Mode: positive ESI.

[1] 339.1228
107.049 18
117.034 29 C8H5O+
119.049 48 C8H7O+ from *C=Cc1ccc(O)cc1
131.049 43 C9H7O+
137.060 20 C8H9O2+
145.029 397 C9H5O2+ (C11H14O3 lost)
146.032 42
147.044 786 C9H7O2+ coumaroyl acylium
148.048 70
149.060 16 C9H9O2+ (C11H10O3 lost)
151.039 14 C8H7O3+ (C12H12O2 lost)
151.076 22 C9H11O2+ (C11H8O3 lost)
161.060 27 C10H9O2+ from *CC(=O)C=Cc1ccc(O)cc1
175.076 20 C11H11O2+ (C9H8O3 lost)
177.055 999 C10H9O3+ feruloyl acylium
178.058 102
195.081 16 C14H11O+ (C6H8O4 lost)
223.075 65 C15H11O2+ (C5H8O3 lost)
245.081 14
255.102 143 C16H15O3+ (C4H4O2 lost)
256.105 30
339.123 36 precursor
Assignment: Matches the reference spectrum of Demethoxycurcumin. Formula C20H18O5, ion [M+H]+, structure COc1cc(C=CC(=O)CC(=O)C=Cc2ccc(O)cc2)ccc1O. A positional isomer or stereoisomer could give the same spectrum. Compound class: Diarylheptanoids. RT = 228 s

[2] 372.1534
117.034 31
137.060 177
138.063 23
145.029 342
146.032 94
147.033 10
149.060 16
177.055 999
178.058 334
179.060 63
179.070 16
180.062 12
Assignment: No confident match or formula. RT = 237 s

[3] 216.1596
57.070 186 C4H9+ (C7H13NO3 lost)
67.055 25
69.070 32
72.081 48 C4H10N+ (C7H12O3 lost)
81.070 44 C6H9+ (C5H13NO3 lost)
83.049 76 C5H7O+ (C6H15NO2 lost)
85.065 157 C5H9O+ (C6H13NO2 lost)
86.097 999 C5H12N+ (C6H10O3 lost)
87.100 55
91.888 23
93.070 22
95.086 44 C7H11+ (C4H11NO3 lost)
97.065 65 C6H9O+ (C5H13NO2 lost)
119.086 711 C9H11+ (C2H11NO3 lost)
120.089 37
121.101 27
123.081 102 C8H11O+ (C3H11NO2 lost)
132.102 565 C6H14NO2+ (C5H8O lost)
133.106 21
135.117 24
170.154 44 C10H20NO+ (CH2O2 lost)
198.149 29
Assignment: Ion C11H22NO3+, likely [M+H]+ of C11H21NO3; structure open. Likely class: Carboxylic acids and derivatives. RT = 212 s

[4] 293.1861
55.055 24
83.086 40 C6H11+
108.081 396 C7H10N+ (C9H15NO3 lost)
109.084 30
122.097 11
126.092 79 C7H12NO+ (C9H13NO2 lost)
150.091 156 C9H12NO+ (C7H13NO2 lost)
151.095 17
168.102 999 C9H14NO2+ (C7H11NO lost)
169.105 100
231.141 18
233.165 18
275.175 44 C16H23N2O2+ (H2O lost)
293.186 45 precursor
Assignment: The ion is C16H25N2O3+. RT = 213 s

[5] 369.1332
117.034 25 C8H5O+
145.029 327 C9H5O2+
146.032 32
149.060 11 C9H9O2+
151.039 11
151.075 17
161.060 54 C10H9O2+
175.076 31
177.055 999 C10H9O3+ (C11H12O3 lost)
178.058 113
245.081 21
253.086 20
285.112 48
Assignment: C21H20O6, seen as [M+H]+. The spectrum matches curcumin, COc1cc(C=CC(=O)CC(=O)C=Cc2ccc(O)c(OC)c2)ccc1O (MSI level 2). Ambiguous: COc1cc(C=CC(=O)C=C(O)C=Cc2ccc(O)c(OC)c2)ccc1O fits too. Compound class: Phenylpropanoids and polyketides / Diarylheptanoids. RT = 231 s

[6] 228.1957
55.055 210 C4H7+ (C9H19NO2 lost)
67.055 258 C5H7+ (C8H19NO2 lost)
69.070 256 C5H9+ (C8H17NO2 lost)
71.086 117 C5H11+ (C8H15NO2 lost)
72.081 401 C4H10N+ (C9H16O2 lost)
81.070 458 C6H9+ (C7H17NO2 lost)
83.086 432 C6H11+ (C7H15NO2 lost)
86.097 716 C5H12N+ (C8H14O2 lost)
93.070 157 C7H9+ (C6H17NO2 lost)
95.086 999 C7H11+ (C6H15NO2 lost)
97.065 126 C6H9O+ (C7H17NO lost)
97.101 321 C7H13+ (C6H13NO2 lost)
109.101 646 C8H13+ (C5H13NO2 lost)
111.081 114 C7H11O+ (C6H15NO lost)
118.086 247 C5H12NO2+ (C8H14 lost)
119.086 193 C9H11+ (C4H15NO2 lost)
132.102 366 C6H14NO2+ (C7H12 lost)
133.101 214 C10H13+ (C3H13NO2 lost)
147.117 207 C11H15+ (C2H11NO2 lost)
175.148 533 C13H19+ (2 H2O + NH3 lost)
193.159 250 C13H21O+ (H2O + NH3 lost)
228.195 115 precursor
Assignment: The ion is C13H26NO2+. Likely class: Fatty Acyls. RT = 237 s

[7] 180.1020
55.055 36
70.942 22
80.050 122 C5H6N+ (C5H8O2 lost)
83.049 27
93.070 18
101.060 73 C5H9O2+ (C5H5N lost)
107.086 17
111.968 156
120.081 24
121.101 53 C9H13+ (CHNO2 lost)
123.026 201
123.081 999 C8H11O+ (C2H3NO lost)
124.084 48
129.979 37
135.117 30
136.076 34
139.964 35
157.974 31
162.092 24
164.071 42 C9H10NO2+ (CH4 lost)
174.985 20
180.102 278 precursor
Assignment: The ion is C10H14NO2+. RT = 207 s.
Ranked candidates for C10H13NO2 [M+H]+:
XMC, CNC(=O)Oc1cc(C)cc(C)c1, p=30%
(2,6-dimethylphenyl) 2-aminoacetate, Cc1cccc(C)c1OC(=O)CN, p=10%
Xylylcarb, CNC(=O)Oc1ccc(C)c(C)c1, p=5%
not listed, p=55%

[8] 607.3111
81.034 82 C5H5O+
89.060 55
91.888 73
136.113 84 C9H14N+
148.076 311 C9H10NO+
166.086 999 C9H12NO2+
167.089 46
168.102 81 C9H14NO2+
177.055 94 C10H9O3+
180.102 159 C10H14NO2+
230.140 53 C11H20NO4+
242.098 115
252.082 72 C7H14N3O7+
273.160 88 C16H21N2O2+
291.171 220 C16H23N2O3+
301.155 455 C17H21N2O3+
302.158 88
303.170 66 C17H23N2O3+
310.124 51 C22H16NO+
324.139 162 C23H18NO+
345.145 55 C18H21N2O5+
400.156 88 C25H22NO4+
Assignment: Ion C33H43N4O7+, likely [M+H]+ of C33H42N4O7; structure open. Likely class: Tetrapyrroles and derivatives. RT = 236 s

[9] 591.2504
108.044 79 C6H6NO+
177.055 45
265.090 52
266.098 692
267.101 146
268.113 40 C17H15FNO+
292.113 217
293.117 56
308.144 304
309.148 76
310.160 72
334.161 46 C22H21FNO+
378.150 87
395.152 32
396.161 137
397.165 39
420.198 32
438.207 96
439.211 50 C26H31O6+ (C7H5FN2O lost)
456.218 999
457.221 281
482.197 62
Assignment: Ion C33H36FN2O7+, likely [M+H]+ of C33H35FN2O7; structure open. Likely class: Pyrroles. RT = 220 s

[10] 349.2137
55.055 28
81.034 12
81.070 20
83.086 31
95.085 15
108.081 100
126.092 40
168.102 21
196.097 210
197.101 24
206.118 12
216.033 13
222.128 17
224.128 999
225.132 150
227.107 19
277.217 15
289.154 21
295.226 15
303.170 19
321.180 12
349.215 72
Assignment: Unknown. RT = 217 s

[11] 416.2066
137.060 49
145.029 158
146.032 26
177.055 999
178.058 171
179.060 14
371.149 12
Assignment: Unknown. RT = 233 s

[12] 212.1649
67.055 195 C5H7+ (C7H15NO2 lost)
69.070 348 C5H9+ (C7H13NO2 lost)
81.070 355 C6H9+ (C6H13NO2 lost)
83.086 634 C6H11+ (C6H11NO2 lost)
88.076 547 C4H10NO+ (C8H12O lost)
93.070 286 C7H9+ (C5H13NO2 lost)
95.086 286 C7H11+ (C5H11NO2 lost)
97.065 205 C6H9O+ (C6H13NO lost)
97.101 157 C7H13+ (C5H9NO2 lost)
107.086 385 C8H11+ (C4H11NO2 lost)
109.101 237 C8H13+ (C4H9NO2 lost)
111.081 317 C7H11O+ (C5H11NO lost)
121.101 403 C9H13+ (C3H9NO2 lost)
126.092 386 C7H12NO+ (C5H10O lost)
137.096 297 C9H13O+ (C3H9NO lost)
149.133 834 C11H17+ (CH5NO2 lost)
159.117 191 C12H15+ (2 H2O + NH3 lost)
166.159 738 C11H20N+ (CH2O2 lost)
177.128 222 C12H17O+ (H2O + NH3 lost)
194.154 209 C12H20NO+ (H2O lost)
195.138 243 C12H19O2+ (NH3 lost)
212.165 999 precursor
Assignment: The ion is C12H22NO2+. RT = 213 s

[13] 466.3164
76.040 322 C2H6NO2+
95.085 112 C7H11+
109.101 98 C8H13+
119.086 104 C9H11+
121.101 97 C9H13+
130.087 135
131.086 104 C10H11+
158.081 216 C7H12NO3+
159.117 130 C12H15+
160.076 541
199.149 184 C15H19+
209.133 202 C16H17+
213.164 258 C16H21+
225.164 106 C17H21+
227.143 264 C16H19O+
227.180 145 C17H23+
319.242 476 C24H31+ (C2H13NO6 lost)
337.253 910 C24H33O+ (C2H11NO5 lost)
338.256 179
412.285 999 C26H38NO3+ (3 H2O lost)
413.288 315
430.295 155 C26H40NO4+ (2 H2O lost)
Assignment: Formula C26H43NO6, ion [M+H]+. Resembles glycocholic acid (CC(CCC(=O)NCC(=O)O)C1CCC2C3C(O)CC4CC(O)CCC4(C)C3CC(O)C12C) but not peak for peak; possibly an isomer. Class: Steroids and steroid derivatives. RT = 235 s

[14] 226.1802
55.055 108 C4H7+ (C9H17NO2 lost)
57.070 105 C4H9+ (C9H15NO2 lost)
67.055 109 C5H7+ (C8H17NO2 lost)
69.070 131 C5H9+ (C8H15NO2 lost)
81.070 308 C6H9+ (C7H15NO2 lost)
83.086 311 C6H11+ (C7H13NO2 lost)
93.070 120 C7H9+ (C6H15NO2 lost)
95.086 258 C7H11+ (C6H13NO2 lost)
97.065 84 C6H9O+ (C7H15NO lost)
97.101 187 C7H13+ (C6H11NO2 lost)
107.086 225 C8H11+ (C5H13NO2 lost)
111.081 82 C7H11O+ (C6H13NO lost)
121.101 185 C9H13+ (C4H11NO2 lost)
163.148 376 C12H19+ (CH5NO2 lost)
173.133 100
180.175 779 C12H22N+ (CH2O2 lost)
181.159 122 C12H21O+ (CH3NO lost)
181.178 109
198.186 114
208.170 196
209.154 166
226.180 999 precursor
Assignment: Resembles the [M+H-H2O]+ spectrum of FA 13:1;O2 (m/z 227.1642); the precursor differs by +HN -O. Ion formula C13H24NO2+. Likely change: O replaced by NH (such as acid to amide). Treat the relationship as a lead only. RT = 228 s

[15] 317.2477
67.055 322 C5H7+
71.086 630 C5H11+
81.034 953 C5H5O+
81.070 537 C6H9+
83.086 289 C6H11+
93.070 349 C7H9+
95.049 382 C6H7O+
95.086 496 C7H11+
99.080 495 C6H11O+
105.070 281 C8H9+
107.049 772 C7H7O+
107.086 304 C8H11+
109.101 333 C8H13+
119.086 271 C9H11+ (C12H22O2 lost)
133.065 999 C9H9O+ (C12H24O lost)
133.102 265 C10H13+ (C11H20O2 lost)
147.081 319 C10H11O+ (C11H22O lost)
147.117 286 C11H15+ (C10H18O2 lost)
193.123 493 C12H17O2+ (C9H16 lost)
203.143 910 C14H19O+ (C7H14O lost)
271.060 313
317.248 762 precursor
Assignment: The ion is C21H33O2+. RT = 217 s

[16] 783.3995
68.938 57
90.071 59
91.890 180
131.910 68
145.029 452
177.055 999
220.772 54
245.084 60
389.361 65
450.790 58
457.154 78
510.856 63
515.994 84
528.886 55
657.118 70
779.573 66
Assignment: Not annotated. RT = 236 s

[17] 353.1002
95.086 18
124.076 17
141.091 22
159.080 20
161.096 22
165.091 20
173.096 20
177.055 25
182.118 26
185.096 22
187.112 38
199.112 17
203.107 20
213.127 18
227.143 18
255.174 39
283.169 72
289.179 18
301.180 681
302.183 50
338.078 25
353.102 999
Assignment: Unknown. RT = 223 s

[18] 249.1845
67.055 207 C5H7+ (C11H18O2 lost)
79.054 273 C6H7+ (C10H18O2 lost)
81.070 237 C6H9+ (C10H16O2 lost)
83.086 152 C6H11+ (C10H14O2 lost)
91.054 127 C7H7+ (C9H18O2 lost)
93.070 510 C7H9+ (C9H16O2 lost)
95.086 244 C7H11+ (C9H14O2 lost)
107.086 432 C8H11+ (C8H14O2 lost)
109.101 187 C8H13+ (C8H12O2 lost)
119.086 143 C9H11+ (C7H14O2 lost)
121.101 710 C9H13+ (C7H12O2 lost)
131.086 129 C10H11+ (C6H14O2 lost)
133.102 151 C10H13+ (C6H12O2 lost)
135.117 296 C10H15+ (C6H10O2 lost)
137.097 153 C9H13O+ (C7H12O lost)
149.096 183 C10H13O+ (C6H12O lost)
149.133 236 C11H17+ (C5H8O2 lost)
153.091 112 C9H13O2+ (C7H12 lost)
167.143 240 C11H19O+ (C5H6O lost)
185.154 265 C11H21O2+ (C5H4 lost)
231.175 223 C16H23O+ (H2O lost)
249.185 999 precursor
Assignment: The ion is C16H25O2+. RT = 235 s

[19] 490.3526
70.065 268 C4H8N+
81.034 74 C5H5O+
100.076 110 C5H10NO+
107.086 93 C8H11+
121.065 237 C8H9O+
121.101 87 C9H13+
147.117 135 C11H15+
161.096 144 C11H13O+
161.133 315 C12H17+
165.091 157 C10H13O2+
173.133 79 C13H17+
255.211 273 C19H27+
256.214 76
273.221 744 C19H29O+
274.225 108
383.294 328 C26H39O2+ (C3H9NO3 lost)
384.298 89
412.321 255 C27H42NO2+ (C2H6O3 lost)
430.332 999 C27H44NO3+ (C2H4O2 lost)
431.335 364
472.342 75 C29H46NO4+ (H2O lost)
490.353 583 precursor
Assignment: Ion C29H48NO5+, likely [M+H]+ of C29H47NO5; structure open. Likely class: Steroids and steroid derivatives. RT = 223 s.
Ranked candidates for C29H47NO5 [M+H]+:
CC(=O)OC1CC(CO)CNC12OC1CC3C4CCC5CC(O)CCC5(C)C4CCC3(C)C1C2C (in silico), p=10%
not listed, p=90%

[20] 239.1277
57.034 49 C3H5O+ (C10H14O3 lost)
59.050 776 C3H7O+ (C10H12O3 lost)
60.053 26
89.060 34
91.054 13
91.890 13
95.049 15
95.086 18
105.034 999 C7H5O+ (C6H14O3 lost)
106.037 81
117.091 18
121.101 28
123.044 15
123.081 71 C8H11O+ (C5H8O3 lost)
133.086 12
145.102 14
146.061 19
147.068 37
163.075 895 C10H11O2+ (C3H8O2 lost)
163.112 22
164.079 99
194.154 17
Assignment: Ion C13H19O4+, likely [M+H]+ of C13H18O4; structure open. RT = 232 s.
Ranked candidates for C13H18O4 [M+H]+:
2-[2-(2-methoxyethoxy)ethoxy]-1-phenylethanone, COCCOCCOCC(=O)c1ccccc1, p=14%
1-(2-hydroxypropoxy)propan-2-yl benzoate, CC(O)COCC(C)OC(=O)c1ccccc1, p=9%
not listed, p=77%

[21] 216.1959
55.055 234 C4H7+ (C8H19NO2 lost)
57.070 330 C4H9+ (C8H17NO2 lost)
69.070 254 C5H9+ (C7H17NO2 lost)
71.086 192 C5H11+ (C7H15NO2 lost)
72.081 526
81.070 392 C6H9+ (C6H17NO2 lost)
83.049 317 C5H7O+ (C7H19NO lost)
83.086 620 C6H11+ (C6H15NO2 lost)
85.065 183 C5H9O+ (C7H17NO lost)
86.097 617
95.086 251 C7H11+ (C5H15NO2 lost)
97.065 213 C6H9O+ (C6H17NO lost)
97.101 400 C7H13+ (C5H13NO2 lost)
107.086 325 C8H11+ (C4H15NO2 lost)
111.081 204 C7H11O+ (C5H15NO lost)
118.086 271
119.086 912
121.101 290 C9H13+ (C3H13NO2 lost)
132.102 402
163.148 999 C12H19+ (2 H2O + NH3 lost)
181.159 385 C12H21O+ (H2O + NH3 lost)
198.186 243 C12H24NO+ (H2O lost)
Assignment: The ion is C12H26NO2+. RT = 216 s

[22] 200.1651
67.055 379 C5H7+ (C6H15NO2 lost)
69.070 201 C5H9+ (C6H13NO2 lost)
71.049 273 C4H7O+ (C7H15NO lost)
81.070 999 C6H9+ (C5H13NO2 lost)
83.086 119 C6H11+ (C5H11NO2 lost)
85.065 531 C5H9O+ (C6H13NO lost)
91.054 114 C7H7+ (C4H15NO2 lost)
95.086 809 C7H11+ (C4H11NO2 lost)
99.081 111 C6H11O+ (C5H11NO lost)
105.070 161 C8H9+ (C3H13NO2 lost)
119.086 146 C9H11+ (C2H11NO2 lost)
121.101 159 C9H13+ (C2H9NO2 lost)
123.117 163 C9H15+ (C2H7NO2 lost)
128.144 212
128.951 243
131.975 171
147.117 567 C11H15+ (2 H2O + NH3 lost)
158.962 109
159.969 103
165.128 366 C11H17O+ (H2O + NH3 lost)
172.076 111
183.138 204 C11H19O2+ (NH3 lost)
Assignment: The ion is C11H22NO2+. RT = 208 s

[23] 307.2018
55.055 21
83.086 36
122.097 313 C8H12N+ (C9H15NO3 lost)
123.100 28
126.092 62 C7H12NO+ (C10H15NO2 lost)
164.107 113 C10H14NO+ (C7H13NO2 lost)
165.110 12
182.118 999 C10H16NO2+ (C7H11NO lost)
183.121 118
247.181 184 C15H23N2O+ (C2H4O2 lost)
248.184 30
289.191 24
307.202 108 precursor
Assignment: Best ion formula, uncertain: C17H27N2O3+. RT = 219 s

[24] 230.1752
55.055 49 C4H7+ (C8H17NO3 lost)
67.055 59 C5H7+ (C7H17NO3 lost)
69.070 102 C5H9+ (C7H15NO3 lost)
81.070 117 C6H9+ (C6H15NO3 lost)
83.086 126 C6H11+ (C6H13NO3 lost)
93.070 90 C7H9+ (C5H15NO3 lost)
95.086 58 C7H11+ (C5H13NO3 lost)
97.065 86 C6H9O+ (C6H15NO2 lost)
107.086 45 C8H11+ (C4H13NO3 lost)
111.081 53 C7H11O+ (C5H13NO2 lost)
121.101 122 C9H13+ (C3H11NO3 lost)
137.096 54 C9H13O+ (C3H11NO2 lost)
149.133 263 C11H17+ (CH7NO3 lost)
159.117 42 C12H15+ (H9NO3 lost)
166.159 295 C11H20N+ (CH2O2 + H2O lost)
167.143 98 C11H19O+ (CH5NO2 lost)
177.128 84 C12H17O+ (2 H2O + NH3 lost)
184.170 78 C11H22NO+ (CH2O2 lost)
194.155 113 C12H20NO+ (2 H2O lost)
195.139 157 C12H19O2+ (H2O + NH3 lost)
212.165 999 C12H22NO2+ (H2O lost)
213.168 125
Assignment: Ion C12H24NO3+, likely [M+H]+ of C12H23NO3; structure open. Likely class: Fatty Acyls. RT = 213 s.
Ranked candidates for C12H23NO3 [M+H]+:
12-amino-12-oxododecanoic acid, NC(=O)CCCCCCCCCCC(=O)O (in silico), p=21%
not listed, p=79%

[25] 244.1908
55.055 22
57.070 22
67.055 25
69.070 27
81.070 90 C6H9+ (C7H17NO3 lost)
83.086 73 C6H11+ (C7H15NO3 lost)
93.070 32
95.086 66 C7H11+ (C6H15NO3 lost)
97.101 49 C7H13+ (C6H13NO3 lost)
107.086 60 C8H11+ (C5H15NO3 lost)
111.081 25
121.101 51 C9H13+ (C4H13NO3 lost)
124.112 25
163.148 147 C12H19+ (CH7NO3 lost)
173.133 44 C13H17+ (H9NO3 lost)
180.175 281 C12H22N+ (CH2O2 + H2O lost)
181.159 55 C12H21O+ (CH5NO2 lost)
181.178 40
198.186 50 C12H24NO+ (CH2O2 lost)
208.170 134 C13H22NO+ (2 H2O lost)
226.180 999 C13H24NO2+ (H2O lost)
227.183 154
Assignment: Ion C13H26NO3+, likely [M+H]+ of C13H25NO3; structure open. Likely class: Fatty Acyls. RT = 228 s.
Ranked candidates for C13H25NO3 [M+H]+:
13-amino-13-oxotridecanoic acid, NC(=O)CCCCCCCCCCCC(=O)O (in silico), p=21%
not listed, p=79%
